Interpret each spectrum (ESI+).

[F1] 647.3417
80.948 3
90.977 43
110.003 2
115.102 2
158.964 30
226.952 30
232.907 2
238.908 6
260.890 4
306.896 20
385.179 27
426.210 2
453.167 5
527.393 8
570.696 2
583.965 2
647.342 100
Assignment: Not annotated. tR 786 s.

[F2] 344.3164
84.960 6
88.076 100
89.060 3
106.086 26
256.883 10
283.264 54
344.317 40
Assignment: Likely formula C20H41NO3 ([M+H]+, ion C20H42NO3+). Class: Fatty Acyls. (p = 0.97). tR 789 s.
Peak assignments: 88.076 C4H10NO+ | 106.086 C4H12NO2+ | 283.264 C18H35O2+ (C2H7NO lost) | 344.317 precursor
Ranked candidates for C20H41NO3 [M+H]+: N,N-bis(2-hydroxyethyl)hexadecanamide, CCCCCCCCCCCCCCCC(=O)N(CCO)CCO (0.56) | 2-(2-hydroxyethylamino)ethyl hexadecanoate, CCCCCCCCCCCCCCCC(=O)OCCNCCO (in silico) (0.04) | not listed (0.40)

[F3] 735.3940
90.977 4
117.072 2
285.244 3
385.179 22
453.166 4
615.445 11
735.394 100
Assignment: Unknown. tR 786 s.

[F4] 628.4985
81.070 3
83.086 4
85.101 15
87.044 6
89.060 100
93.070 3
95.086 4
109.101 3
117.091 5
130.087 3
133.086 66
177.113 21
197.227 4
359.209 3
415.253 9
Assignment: Ion formula C32H70NO10+; adduct and structure open. (p = 0.99). tR 766 s.
Peak assignments: 85.101 C6H13+ | 87.044 C4H7O2+ | 89.060 C4H9O2+ | 95.086 C7H11+ | 117.091 C6H13O2+ | 177.113 C8H17O4+ | 415.253 C18H39O10+

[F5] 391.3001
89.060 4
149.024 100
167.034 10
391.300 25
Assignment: No annotation. tR 770 s.

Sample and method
Source given for the study: environmental samples
Mass spectrometer: Q Exactive
Material: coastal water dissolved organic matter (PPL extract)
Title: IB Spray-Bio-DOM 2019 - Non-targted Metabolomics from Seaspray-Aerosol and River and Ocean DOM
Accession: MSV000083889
